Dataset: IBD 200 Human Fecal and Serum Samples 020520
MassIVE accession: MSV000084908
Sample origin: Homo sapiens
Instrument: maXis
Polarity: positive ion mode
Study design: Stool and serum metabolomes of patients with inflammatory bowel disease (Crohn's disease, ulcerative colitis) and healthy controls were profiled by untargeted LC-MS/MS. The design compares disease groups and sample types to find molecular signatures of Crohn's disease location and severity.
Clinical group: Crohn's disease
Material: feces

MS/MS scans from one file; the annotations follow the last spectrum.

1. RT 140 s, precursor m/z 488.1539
127.036:5 226.034:10 269.070:18[C15H13N2OS+] 310.132:6 312.113:100[C17H18N3OS+] 313.117:20 314.115:6 488.153:11
2. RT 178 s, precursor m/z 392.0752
70.065:7[C4H8N+] 226.030:51 227.029:13 243.061:14 269.071:34[C15H13N2OS+] 271.067:9 295.087:6[C17H15N2OS+ (H3NO3S lost)] 312.113:100[C17H18N3OS+ (SO3 lost)] 313.120:16 314.109:7[C16H16N3O4+ (CH2S2 lost)]
3. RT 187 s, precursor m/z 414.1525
172.096:10[C8H14NO3+] 208.097:11 226.026:23 236.090:17[C12H14NO4+] 237.097:15 238.105:8[C12H16NO4+] 269.072:100[C15H13N2OS+] 270.075:13 271.073:8 295.085:29
4. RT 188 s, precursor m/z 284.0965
103.053:85[C8H7+] 104.056:12 131.047:100[C9H7O+] 132.050:14 163.072:7 216.925:3
5. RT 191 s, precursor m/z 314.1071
84.080:6[C5H10N+] 105.068:60[C8H9+] 115.052:18[C9H7+] 131.049:9 133.063:64[C9H9O+] 134.068:8 143.059:7 161.058:100[C10H9O2+] 193.083:16[C11H13O3+] 198.072:6
6. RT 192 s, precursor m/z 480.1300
158.116:6[C8H16NO2+] 226.026:11 236.092:8 269.072:100 270.074:23 295.088:20 349.028:16 400.167:13[C21H26N3O3S+ (SO3 lost)] 401.169:6 480.127:13[C21H26N3O6S2+ (precursor)]
7. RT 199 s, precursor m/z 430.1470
172.094:5[C8H14NO3+] 229.000:4 237.100:100[C15H13N2O+] 238.102:19 256.997:15 263.115:11[C17H15N2O+] 285.067:7[C15H13N2O2S+] 382.174:11[C21H24N3O4+ (OS lost)]
8. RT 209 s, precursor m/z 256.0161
156.959:16 158.973:19 160.971:16 166.027:21 171.969:17[C7H4Cl2N+ (C2H4N4 lost)] 172.965:23[C6H3Cl2N2+ (C3H5N3 lost)] 186.981:19[C7H5Cl2N2+ (C2H3N3 lost)] 210.981:23 212.977:24 256.013:100[C9H8Cl2N5+ (precursor)]
9. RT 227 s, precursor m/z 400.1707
115.963:6 133.967:5 158.114:7 160.086:4[C9H10N3+] 174.057:5[C7H12NO2S+] 198.033:4 221.105:100[C15H13N2+] 222.111:24 247.123:24 352.204:12
10. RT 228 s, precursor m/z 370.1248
84.079:4 178.063:3 195.090:4 196.072:5 198.036:5[C12H8NS+] 221.105:100[C15H13N2+] 222.108:17 247.120:14[C17H15N2+] 269.073:4[C15H13N2OS+] 322.154:16[C19H20N3O2+ (OS lost)]
11. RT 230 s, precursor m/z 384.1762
158.115:6[C8H16NO2+] 210.036:14[C13H8NS+ (*C1=Nc2ccccc2Sc2ccccc21)] 211.039:5 221.106:45[C15H13N2+] 222.107:5 247.120:15[C17H15N2+] 253.078:100[C15H13N2S+] 254.081:13 279.091:19[C17H15N2S+] 384.180:6
12. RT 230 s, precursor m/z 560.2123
158.116:7[C8H16NO2+] 253.077:92 254.079:20 255.073:5[C14H11N2O3+] 279.092:20 280.098:4 384.172:100 385.177:23 386.173:6 560.207:14[C27H34N3O8S+ (precursor)]
13. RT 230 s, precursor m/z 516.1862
221.104:11[C15H13N2+] 253.078:100 254.081:17 255.079:8 279.089:9 280.102:5 290.118:4 340.147:45 341.149:10 516.183:31
14. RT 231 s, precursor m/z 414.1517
172.095:5[C8H14NO3+] 221.105:100[C15H13N2+] 222.108:16 247.121:15[C17H15N2+] 248.124:3 269.072:4 366.180:9[C21H24N3O3+ (OS lost)]
15. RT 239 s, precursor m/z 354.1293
209.027:12 210.035:100[C13H8NS+] 211.037:13 212.034:6 221.106:27[C15H13N2+] 222.108:9 247.124:8 253.077:46[C15H13N2S+] 279.091:9[C17H15N2S+ (C2H5NO2 lost)] 354.125:14[C19H20N3O2S+ (precursor)]
16. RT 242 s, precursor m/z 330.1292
93.068:23[C7H9+] 120.078:82[C8H10N+] 121.085:11 136.074:30[C8H10NO+ (*c1ncc(C)c(OC)c1C)] 149.070:41[C8H9N2O+ (*c1nc2cc(OC)ccc2[nH]1)] 150.088:44 151.096:18 182.061:100[C9H12NOS+ (*SCc1ncc(C)c(OC)c1C)] 183.065:23 297.143:12
17. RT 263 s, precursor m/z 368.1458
209.025:6 210.035:81[C13H8NS+] 211.036:16 221.105:85[C15H13N2+] 222.109:14 247.121:28[C17H15N2+] 253.077:100[C15H13N2S+] 254.078:17 279.094:27[C17H15N2S+ (C3H7NO2 lost)] 368.140:11[C20H22N3O2S+ (precursor)]
18. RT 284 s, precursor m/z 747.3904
129.052:5[C6H9O3+] 319.240:5[C24H31+] 337.245:8[C24H33O+] 355.262:100[C24H35O2+] 356.263:29 357.267:5 373.271:44[C24H37O3+] 374.273:20 411.221:6[C18H35O10+] 665.048:4
19. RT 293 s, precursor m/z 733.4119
163.056:5 245.152:5[C16H21O2+] 337.252:6 355.261:100[C24H35O2+] 356.266:27 357.269:6 373.270:53[C24H37O3+] 374.275:18 391.287:10 644.008:16
20. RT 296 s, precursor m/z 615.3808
129.089:9[C7H13O2+] 215.180:13[C16H23+] 253.191:16[C19H25+] 255.208:10[C19H27+] 349.290:10[C19H41O5+] 367.295:21 385.309:100[C26H41O2+] 386.312:21 403.315:13[C26H43O3+] 404.320:23

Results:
1 (488.1539): Likely formula C23H25N3O7S ([M+H]+, ion C23H26N3O7S+).
Chance of each structure for C23H25N3O7S [M+H]+: O=C(O)C1OC(Oc2ccc3c(c2)Sc2ccccc2C(N2CCNCC2)=N3)C(O)C(O)C1O (in silico): 0.23 | other: 0.77
2 (392.0752): Likely formula C17H17N3O4S2 ([M+H]+, ion C17H18N3O4S2+). Class: Benzothiazepines.
Chance of each structure for C17H17N3O4S2 [M+H]+: O=S(=O)(O)Oc1ccc2c(c1)Sc1ccccc1C(N1CCNCC1)=N2 (in silico): 0.22 | other: 0.78
3 (414.1525): Likely formula C21H23N3O4S ([M+H]+, ion C21H24N3O4S+). Class: Benzothiazepines. (p = 0.98).
Chance of each structure for C21H23N3O4S [M+H]+: O=C(O)COCCN1CCN(C2=Nc3ccc(O)cc3Sc3ccccc32)CC1 (in silico): 0.17 | other: 0.83
4 (284.0965): Ion formula C13H18NO4S+; adduct and structure open. (p = 1.00)
5 (314.1071): Ion formula C14H20NO5S+; adduct and structure open. (p = 0.99)
6 (480.1300): Likely formula C21H25N3O6S2 ([M+H]+, ion C21H26N3O6S2+).
Chance of each structure for C21H25N3O6S2 [M+H]+: O=S(=O)(O)Oc1ccc2c(c1)Sc1ccccc1C(N1CCN(CCOCCO)CC1)=N2 (in silico): 0.20 | other: 0.80
7 (430.1470): Likely formula C21H23N3O5S ([M+H]+, ion C21H24N3O5S+).
Chance of each structure for C21H23N3O5S [M+H]+: O=C(O)COCCN1CCN(C2=Nc3ccc(O)cc3S(=O)c3ccccc32)CC1 (in silico): 0.20 | other: 0.80
8 (256.0161): lamotrigine, C9H7Cl2N5, [M+H]+, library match (level 2). SMILES Nc1nnc(-c2cccc(Cl)c2Cl)c(N)n1
9 (400.1707): [M+H]+ of C21H25N3O3S: Quetiapine Sulfoxide, [O-][S+]1c2ccccc2N=C(N2CCN(CCOCCO)CC2)c2ccccc21. Class: Benzothiazepines.
Chance of each structure for C21H25N3O3S [M+H]+: Quetiapine Sulfoxide, [O-][S+]1c2ccccc2N=C(N2CCN(CCOCCO)CC2)c2ccccc21: 0.92 | other: 0.08
10 (370.1248): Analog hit: Quetiapine Sulfoxide | [O-][S+]1c2ccccc2N=C(N2CCN(CCOCCO)CC2)c2ccccc21 | [M+H]+ | delta -30.0470 | -C2H6. Formula C19H19N3O3S, [M+H]+. The formula is firmer than the structure.
11 (384.1762): [M+H]+ of Quetiapine (C21H25N3O2S); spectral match. OCCOCCN1CCN(C2=Nc3ccccc3Sc3ccccc32)CC1 Possibly an in-source product of 12.
12 (560.2123): Likely formula C27H33N3O8S ([M+H]+, ion C27H34N3O8S+). (p = 0.95).
Chance of each structure for C27H33N3O8S [M+H]+: O=C(O)C1OC(OCCOCCN2CCN(C3=Nc4ccccc4Sc4ccccc43)CC2)C(O)C(O)C1O (in silico): 0.21 | other: 0.79
13 (516.1862): Likely formula C25H29N3O7S ([M+H]+, ion C25H30N3O7S+). Class: Benzothiazepines. (p = 0.96).
Chance of each structure for C25H29N3O7S [M+H]+: O=C(O)C1OC(OCCN2CCN(C3=Nc4ccccc4Sc4ccccc43)CC2)C(O)C(O)C1O (in silico): 0.23 | other: 0.77
14 (414.1517): Likely formula C21H23N3O4S ([M+H]+, ion C21H24N3O4S+). Class: Benzothiazepines.
Chance of each structure for C21H23N3O4S [M+H]+: O=C(O)COCCN1CCN(C2=Nc3ccccc3S(=O)c3ccccc32)CC1 (in silico): 0.20 | other: 0.80
15 (354.1293): Likely formula C19H19N3O2S ([M+H]+, ion C19H20N3O2S+). (p = 1.00).
Chance of each structure for C19H19N3O2S [M+H]+: O=C(O)CN1CCN(C2=Nc3ccccc3Sc3ccccc32)CC1 (in silico): 0.21 | other: 0.79
16 (330.1292): Level 2: Ufiprazole | C17H19N3O2S | [M+H]+ | COc1ccc2[nH]c(SCc3ncc(C)c(OC)c3C)nc2c1
17 (368.1458): Level 3: related to the [M+H]+ ion of Quetiapine, OCCOCCN1CCN(C2=Nc3ccccc3Sc3ccccc32)CC1, with -CH4 (-16.0313 Da). Formula C20H21N3O2S, [M+H]+. The link is tentative.
18 (747.3904): Likely formula C36H58O16 ([M+H]+, ion C36H59O16+). (p = 0.97).
Chance of each structure for C36H58O16 [M+H]+: CC(CCC(=O)O)C1CCC2C3C(O)CC4CC(OC5OC(C(=O)O)C(OC6OC(CO)C(O)C(O)C6O)C(O)C5O)CCC4(C)C3CC(O)C12C (in silico): 0.09 | CC(CCC(=O)O)C1CCC2C3C(O)CC4CC(OC5OC(C(=O)O)C(O)C(OC6OC(CO)C(O)C(O)C6O)C5O)CCC4(C)C3CC(O)C12C (in silico): 0.07 | other: 0.84
19 (733.4119): Likely formula C36H60O15 ([M+H]+, ion C36H61O15+). (p = 0.97).
Chance of each structure for C36H60O15 [M+H]+: CC(CCC(=O)O)C1CCC2C3C(O)CC4CC(OC5OC(CO)C(OC6OC(CO)C(O)C(O)C6O)C(O)C5O)CCC4(C)C3CC(O)C12C (in silico): 0.16 | CC(CCC(=O)O)C1CCC2C3C(OC4OC(CO)C(O)C(O)C4O)CC4CC(O)CCC4(C)C3CC(OC3OC(CO)C(O)C(O)C3O)C12C: 0.07 | CC(CCC(=O)O)C1CCC2C3C(O)CC4CC(OC5OC(CO)C(O)C(OC6OC(CO)C(O)C(O)C6O)C5O)CCC4(C)C3CC(O)C12C (in silico): 0.05 | other: 0.72
20 (615.3808): Likely formula C32H54O11 ([M+H]+, ion C32H55O11+). (p = 0.91)
